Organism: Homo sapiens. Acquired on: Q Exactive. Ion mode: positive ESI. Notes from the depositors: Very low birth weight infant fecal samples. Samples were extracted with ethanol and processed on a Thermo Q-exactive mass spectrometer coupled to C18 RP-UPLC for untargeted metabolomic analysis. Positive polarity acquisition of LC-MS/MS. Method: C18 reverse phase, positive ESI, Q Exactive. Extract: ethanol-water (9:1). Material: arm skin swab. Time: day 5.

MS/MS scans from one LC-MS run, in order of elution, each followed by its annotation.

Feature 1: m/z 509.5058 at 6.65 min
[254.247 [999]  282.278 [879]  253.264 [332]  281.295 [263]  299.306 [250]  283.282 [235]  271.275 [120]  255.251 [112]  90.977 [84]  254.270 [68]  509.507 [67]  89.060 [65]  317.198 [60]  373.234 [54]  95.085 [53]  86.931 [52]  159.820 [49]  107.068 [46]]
Ion C32H65N2O2+, likely [M+H]+ of C32H64N2O2; structure open. Class: Fatty Acyls. (p = 0.92).
Possible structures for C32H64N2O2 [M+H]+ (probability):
N-[2-(tetradecanoylamino)ethyl]hexadecanamide, CCCCCCCCCCCCCCCC(=O)NCCNC(=O)CCCCCCCCCCCCC: 50%
other: 50%
Peak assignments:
509.507: C32H65N2O2+ precursor
299.306: C18H39N2O+
282.278: C18H36NO+
281.295: C18H37N2+
271.275: C16H35N2O+
254.247: C16H32NO+
253.264: C16H33N2+
95.085: C7H11+

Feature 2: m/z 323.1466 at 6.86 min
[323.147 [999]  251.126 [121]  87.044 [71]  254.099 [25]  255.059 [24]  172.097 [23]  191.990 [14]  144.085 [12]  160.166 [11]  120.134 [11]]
Ion C15H24NaO6+, likely [M+Na]+ of C15H24O6; structure open. This ion alone may not settle the call. (p = 0.90).
Peak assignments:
323.147: C15H24NaO6+ precursor
251.126: C12H20NaO4+ loss of C3H4O2
87.044: C4H7O2+

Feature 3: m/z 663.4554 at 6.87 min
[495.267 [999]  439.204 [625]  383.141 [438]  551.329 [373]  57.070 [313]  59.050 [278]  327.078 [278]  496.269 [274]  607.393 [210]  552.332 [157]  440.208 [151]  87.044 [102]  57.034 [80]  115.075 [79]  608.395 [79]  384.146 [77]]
[M+H]+ of C42H63O4P. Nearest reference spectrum Tris(2,4-di-tert-butylphenyl)phosphate, CC(C)(C)c1ccc(OP(=O)(Oc2ccc(C(C)(C)C)cc2C(C)(C)C)Oc2ccc(C(C)(C)C)cc2C(C)(C)C)c(C(C)(C)C)c1; the fit is partial, so an isomer is as likely.
Peak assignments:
607.393: C38H56O4P+ loss of C4H8
551.329: C34H48O4P+ loss of C8H16
495.267: C30H40O4P+ loss of C12H24
439.204: C26H32O4P+
383.141: C22H24O4P+
327.078: C18H16O4P+

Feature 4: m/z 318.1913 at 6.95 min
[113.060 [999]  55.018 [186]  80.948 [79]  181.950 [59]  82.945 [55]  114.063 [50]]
Ion C15H28NO6+, likely [M+NH4]+ of C15H24O6; structure open. (p = 0.98).
Possible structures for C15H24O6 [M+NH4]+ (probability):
2-[2-(2-prop-2-enoyloxypropoxy)propoxy]propyl prop-2-enoate, C=CC(=O)OCC(C)OCC(C)OCC(C)OC(=O)C=C: 40%
C=CC(=O)OCC(C)OCC(C)OC(C)COC(=O)C=C: 13%
C=CC(=O)OC(C)COCC(C)OCC(C)OC(=O)C=C: 8%
C=CC(=O)OCC(C)OC(C)COCC(C)OC(=O)C=C: 3%
3-[3-(3-prop-2-enoyloxypropoxy)propoxy]propyl prop-2-enoate, C=CC(=O)OCCCOCCCOCCCOC(=O)C=C: 3%
other: 33%
Peak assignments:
113.060: C6H9O2+
55.018: C3H3O+

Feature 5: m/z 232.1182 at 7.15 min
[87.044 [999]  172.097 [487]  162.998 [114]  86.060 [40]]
Ion C10H18NO5+, likely [M+H]+ of C10H17NO5; structure open. Class: Carboxylic acids and derivatives. (p = 0.97).
Possible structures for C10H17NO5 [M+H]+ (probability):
2-[acetyl(2-acetyloxyethyl)amino]ethyl acetate, CC(=O)OCCN(CCOC(C)=O)C(C)=O: 35%
other: 65%
Peak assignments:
172.097: C8H14NO3+ loss of C2H4O2
87.044: C4H7O2+ loss of C6H11NO3
86.060: C4H8NO+ loss of C6H10O4

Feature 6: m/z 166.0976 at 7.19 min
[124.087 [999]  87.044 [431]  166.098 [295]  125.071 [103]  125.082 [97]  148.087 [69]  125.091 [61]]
Ion C8H12N3O+, likely [M+H]+ of C8H11N3O; structure open. (p = 0.97).
Possible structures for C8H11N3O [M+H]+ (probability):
N-(2,5-dimethylpyrimidin-4-yl)acetamide, CC(=O)Nc1nc(C)ncc1C (in silico): 7%
N-(4,6-dimethylpyrimidin-2-yl)acetamide, CC(=O)Nc1nc(C)cc(C)n1: 5%
other: 88%
Peak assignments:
166.098: C8H12N3O+ precursor
148.087: C8H10N3+ loss of H2O
125.071: C6H9N2O+ loss of C2H3N
124.087: C6H10N3+ loss of C2H2O

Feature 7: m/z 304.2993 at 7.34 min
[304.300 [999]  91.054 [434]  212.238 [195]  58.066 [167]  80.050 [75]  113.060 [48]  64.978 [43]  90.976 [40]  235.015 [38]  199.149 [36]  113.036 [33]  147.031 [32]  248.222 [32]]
[M]+ of C21H38N: Benzododecinium, CCCCCCCCCCCC[N+](C)(C)Cc1ccccc1, or an isomer much like it. (p = 0.97).
Possible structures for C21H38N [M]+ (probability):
Benzododecinium, CCCCCCCCCCCC[N+](C)(C)Cc1ccccc1: 97%
other: 3%
Peak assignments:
304.300: C21H38N+ precursor
212.238: C14H30N+ loss of C7H8
91.054: C7H7+
80.050: C5H6N+
58.066: C3H8N+

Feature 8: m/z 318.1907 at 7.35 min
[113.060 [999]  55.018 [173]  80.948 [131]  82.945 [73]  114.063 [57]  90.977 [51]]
Ion C15H28NO6+, likely [M+NH4]+ of C15H24O6; structure open. (p = 0.98).
Possible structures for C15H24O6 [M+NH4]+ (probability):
2-[2-(2-prop-2-enoyloxypropoxy)propoxy]propyl prop-2-enoate, C=CC(=O)OCC(C)OCC(C)OCC(C)OC(=O)C=C: 40%
C=CC(=O)OCC(C)OCC(C)OC(C)COC(=O)C=C: 13%
C=CC(=O)OC(C)COCC(C)OCC(C)OC(=O)C=C: 8%
C=CC(=O)OCC(C)OC(C)COCC(C)OC(=O)C=C: 3%
3-[3-(3-prop-2-enoyloxypropoxy)propoxy]propyl prop-2-enoate, C=CC(=O)OCCCOCCCOCCCOC(=O)C=C: 3%
other: 33%
Peak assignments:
113.060: C6H9O2+
55.018: C3H3O+

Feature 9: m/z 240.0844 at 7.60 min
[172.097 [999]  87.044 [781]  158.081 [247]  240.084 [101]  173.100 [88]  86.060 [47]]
The ion is C9H15NNaO5+. This ion alone may not settle the call. (p = 0.94).
Peak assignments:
240.084: C9H15NNaO5+ precursor
172.097: C8H14NO3+ loss of CHNaO2
158.081: C7H12NO3+ loss of C2H3NaO2
87.044: C4H7O2+ loss of C5H8NNaO3
86.060: C4H8NO+ loss of C5H7NaO4

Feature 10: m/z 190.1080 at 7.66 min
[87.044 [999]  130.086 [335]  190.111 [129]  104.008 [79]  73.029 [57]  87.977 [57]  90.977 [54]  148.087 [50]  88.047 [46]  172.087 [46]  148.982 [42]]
The ion is C8H16NO4+. Class: Carboxylic acids and derivatives. (p = 0.97).
Peak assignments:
130.086: C6H12NO2+ loss of C2H4O2
87.044: C4H7O2+ loss of C4H9NO2
73.029: C3H5O2+ loss of C5H11NO2

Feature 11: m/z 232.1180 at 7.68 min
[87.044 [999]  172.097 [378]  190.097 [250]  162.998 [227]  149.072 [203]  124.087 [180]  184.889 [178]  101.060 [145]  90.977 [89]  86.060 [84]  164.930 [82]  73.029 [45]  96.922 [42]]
Ion C10H18NO5+, likely [M+H]+ of C10H17NO5; structure open. Class: Carboxylic acids and derivatives. (p = 0.93).
Possible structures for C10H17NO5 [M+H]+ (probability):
2-[acetyl(2-acetyloxyethyl)amino]ethyl acetate, CC(=O)OCCN(CCOC(C)=O)C(C)=O: 40%
other: 60%
Peak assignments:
172.097: C8H14NO3+ loss of C2H4O2
101.060: C5H9O2+ loss of C5H9NO3
87.044: C4H7O2+ loss of C6H11NO3
86.060: C4H8NO+ loss of C6H10O4
73.029: C3H5O2+ loss of C7H13NO3

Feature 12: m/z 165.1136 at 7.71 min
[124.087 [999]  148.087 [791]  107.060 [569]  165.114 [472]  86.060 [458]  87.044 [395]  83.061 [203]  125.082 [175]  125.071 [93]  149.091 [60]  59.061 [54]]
The ion is C8H13N4+. Class: Diazines. (p = 1.00).
Peak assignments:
165.114: C8H13N4+ precursor
148.087: C8H10N3+ loss of NH3
125.082: C5H9N4+ loss of C3H4
124.087: C6H10N3+ loss of C2H3N
107.060: C6H7N2+ loss of C2H6N2
83.061: C4H7N2+ loss of C4H6N2
59.061: C2H7N2+ loss of C6H6N2

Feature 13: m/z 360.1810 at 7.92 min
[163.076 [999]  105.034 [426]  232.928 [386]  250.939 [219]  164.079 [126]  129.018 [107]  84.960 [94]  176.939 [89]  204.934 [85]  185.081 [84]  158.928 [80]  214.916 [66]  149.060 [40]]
The ion is C20H26NO5+. (p = 0.97).
Peak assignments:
185.081: C9H13O4+ loss of C11H13NO
163.076: C10H11O2+ loss of C10H15NO3
149.060: C9H9O2+
129.018: C5H5O4+
105.034: C7H5O+
